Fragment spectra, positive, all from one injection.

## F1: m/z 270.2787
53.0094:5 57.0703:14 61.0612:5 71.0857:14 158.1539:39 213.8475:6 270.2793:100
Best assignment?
C17H36NO+; most likely C17H35NO as [M+H]+. No structure assigned. Confidence 0.96. RT = 7.8 min.
Assigned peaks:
270.2793 C17H36NO+ precursor
158.1539 C9H20NO+
71.0857 C5H11+
57.0703 C4H9+
Chance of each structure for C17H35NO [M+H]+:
0.28 N,N-bis(2-ethylhexyl)formamide, CCCCC(CC)CN(C=O)CC(CC)CCCC
0.06 N,N-dioctylformamide, CCCCCCCCN(C=O)CCCCCCCC
0.04 N-octylnonanamide, CCCCCCCCNC(=O)CCCCCCCC
0.62 something else

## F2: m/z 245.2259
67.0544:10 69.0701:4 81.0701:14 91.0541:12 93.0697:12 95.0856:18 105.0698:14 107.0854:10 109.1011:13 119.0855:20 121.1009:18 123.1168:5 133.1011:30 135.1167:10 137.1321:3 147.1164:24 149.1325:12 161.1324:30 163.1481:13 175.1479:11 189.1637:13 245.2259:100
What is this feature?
The ion is C18H29+. Confidence 1.00. RT = 7.9 min.
Assigned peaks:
245.2259 C18H29+ precursor
189.1637 C14H21+ loss of C4H8
175.1479 C13H19+ loss of C5H10
163.1481 C12H19+ loss of C6H10
161.1324 C12H17+ loss of C6H12
149.1325 C11H17+ loss of C7H12
147.1164 C11H15+ loss of C7H14
137.1321 C10H17+
135.1167 C10H15+
133.1011 C10H13+
123.1168 C9H15+
121.1009 C9H13+
119.0855 C9H11+
109.1011 C8H13+
107.0854 C8H11+
105.0698 C8H9+
95.0856 C7H11+
93.0697 C7H9+
91.0541 C7H7+
81.0701 C6H9+
69.0701 C5H9+
67.0544 C5H7+

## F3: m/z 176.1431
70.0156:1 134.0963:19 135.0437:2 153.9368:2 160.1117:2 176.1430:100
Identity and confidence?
The ion is C12H18N+. Confidence 1.00. RT = 8.1 min.
Assigned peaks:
176.1430 C12H18N+ precursor
160.1117 C11H14N+ loss of CH4
134.0963 C9H12N+ loss of C3H6

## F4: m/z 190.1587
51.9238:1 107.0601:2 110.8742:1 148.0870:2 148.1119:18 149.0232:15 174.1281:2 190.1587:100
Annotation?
The ion is C13H20N+. Confidence 1.00. RT = 8.2 min.
Assigned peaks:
190.1587 C13H20N+ precursor
174.1281 C12H16N+ loss of CH4
148.1119 C10H14N+ loss of C3H6
Chance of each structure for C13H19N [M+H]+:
0.04 3,3-dimethyl-6-propan-2-yl-1,2-dihydroindole, CC(C)c1ccc2c(c1)NCC2(C)C
0.04 2-methyl-8-propan-2-yl-1,2,3,4-tetrahydroquinoline, CC1CCc2cccc(C(C)C)c2N1
0.04 3,3-dimethyl-7-propan-2-yl-1,2-dihydroindole, CC(C)c1cccc2c1NCC2(C)C
0.88 something else

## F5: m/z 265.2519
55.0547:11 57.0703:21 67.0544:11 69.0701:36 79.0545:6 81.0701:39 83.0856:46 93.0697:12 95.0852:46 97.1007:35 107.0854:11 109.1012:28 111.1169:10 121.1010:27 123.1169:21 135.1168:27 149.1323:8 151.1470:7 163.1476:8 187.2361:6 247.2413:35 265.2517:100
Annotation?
Lipid FA 18:1 (C18H34O2, [M+H-H2O]+), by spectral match. Compound class: fatty acid. RT = 8.4 min.
Assigned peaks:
265.2517 C18H33O+ precursor
247.2413 C18H31+ loss of H2O
163.1476 C12H19+
151.1470 C11H19+
149.1323 C11H17+
135.1168 C10H15+
123.1169 C9H15+
121.1010 C9H13+
111.1169 C8H15+
109.1012 C8H13+
107.0854 C8H11+
97.1007 C7H13+
95.0852 C7H11+
93.0697 C7H9+
83.0856 C6H11+
81.0701 C6H9+
79.0545 C6H7+
69.0701 C5H9+
67.0544 C5H7+
57.0703 C4H9+
55.0547 C4H7+

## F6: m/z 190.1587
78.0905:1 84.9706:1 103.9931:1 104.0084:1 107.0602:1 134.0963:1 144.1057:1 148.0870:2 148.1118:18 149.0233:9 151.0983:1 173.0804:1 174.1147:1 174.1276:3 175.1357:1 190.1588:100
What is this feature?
The ion is C13H20N+. Confidence 1.00. RT = 8.9 min.
Assigned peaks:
190.1588 C13H20N+ precursor
174.1276 C12H16N+ loss of CH4
148.1118 C10H14N+ loss of C3H6
134.0963 C9H12N+ loss of C4H8
Chance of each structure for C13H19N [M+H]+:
0.04 3,3-dimethyl-6-propan-2-yl-1,2-dihydroindole, CC(C)c1ccc2c(c1)NCC2(C)C
0.04 2-methyl-8-propan-2-yl-1,2,3,4-tetrahydroquinoline, CC1CCc2cccc(C(C)C)c2N1
0.04 3,3-dimethyl-7-propan-2-yl-1,2-dihydroindole, CC(C)c1cccc2c1NCC2(C)C
0.88 something else

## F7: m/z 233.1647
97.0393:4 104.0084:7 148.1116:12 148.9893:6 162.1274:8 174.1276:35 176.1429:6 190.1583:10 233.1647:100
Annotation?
C14H21N2O+; most likely C14H20N2O as [M+H]+. No structure assigned. Confidence 0.79. RT = 8.9 min.
Assigned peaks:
233.1647 C14H21N2O+ precursor
190.1583 C13H20N+ loss of HNCO
176.1429 C12H18N+ loss of C2H3NO
174.1276 C12H16N+ loss of C2H5NO
162.1274 C11H16N+ loss of C3H5NO
148.1116 C10H14N+ loss of C4H7NO
97.0393 C4H5N2O+

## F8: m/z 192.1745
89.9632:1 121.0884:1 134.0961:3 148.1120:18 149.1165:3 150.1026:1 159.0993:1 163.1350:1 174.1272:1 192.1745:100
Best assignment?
The ion is C13H22N+. Confidence 1.00. RT = 9.0 min.
Assigned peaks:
192.1745 C13H22N+ precursor
148.1120 C10H14N+ loss of C3H8
134.0961 C9H12N+ loss of C4H10

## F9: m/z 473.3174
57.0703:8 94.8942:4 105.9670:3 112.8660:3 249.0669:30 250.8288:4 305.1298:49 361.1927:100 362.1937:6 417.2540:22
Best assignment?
C29H46O3P+; most likely C29H45O3P as [M+H]+. No structure assigned. Class: Benzene and substituted derivatives. Confidence 0.92. RT = 9.0 min.
Assigned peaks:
417.2540 C25H38O3P+ loss of C4H8
361.1927 C21H30O3P+
305.1298 C17H22O3P+
249.0669 C13H14O3P+
57.0703 C4H9+
Chance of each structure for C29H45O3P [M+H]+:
0.25 CC(C)(C)c1ccc(OP(C)(=O)Oc2ccc(C(C)(C)C)cc2C(C)(C)C)c(C(C)(C)C)c1
0.14 bis(2,4-ditert-butylphenyl) methyl phosphite, COP(Oc1ccc(C(C)(C)C)cc1C(C)(C)C)Oc1ccc(C(C)(C)C)cc1C(C)(C)C
0.11 Cc1cc(C(C)(C)C)c(OP(O)Oc2ccc(C(C)(C)C)cc2C(C)(C)C)c(C(C)(C)C)c1
0.50 something else

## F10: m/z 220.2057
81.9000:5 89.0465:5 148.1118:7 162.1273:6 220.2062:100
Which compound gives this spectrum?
The ion is C15H26N+. Confidence 0.98. RT = 10.0 min.
Assigned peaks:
220.2062 C15H26N+ precursor
162.1273 C11H16N+ loss of C4H10
148.1118 C10H14N+ loss of C5H12

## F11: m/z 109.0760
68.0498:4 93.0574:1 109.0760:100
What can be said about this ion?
The ion is C6H9N2+. Confidence 1.00. RT = 11.7 min.
Assigned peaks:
109.0760 C6H9N2+ precursor
93.0574 C6H7N+•
68.0498 C4H6N+ loss of C2H3N

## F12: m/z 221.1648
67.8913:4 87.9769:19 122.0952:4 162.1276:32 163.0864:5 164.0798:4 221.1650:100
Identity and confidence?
The ion is C13H21N2O+. Confidence 0.96. RT = 11.7 min.
Assigned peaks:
221.1650 C13H21N2O+ precursor
163.0864 C9H11N2O+ loss of C4H10
162.1276 C11H16N+ loss of C2H5NO

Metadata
Organism: Rattus
Instrument: Q Exactive
Study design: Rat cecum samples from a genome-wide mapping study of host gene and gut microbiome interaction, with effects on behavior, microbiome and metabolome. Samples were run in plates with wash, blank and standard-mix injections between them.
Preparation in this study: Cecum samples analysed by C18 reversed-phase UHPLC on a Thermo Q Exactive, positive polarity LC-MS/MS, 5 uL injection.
Material: cecum
Method: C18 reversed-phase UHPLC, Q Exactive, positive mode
Title: SEED - Rat Cecum
Tags: SEED, CMI, rat, cecum
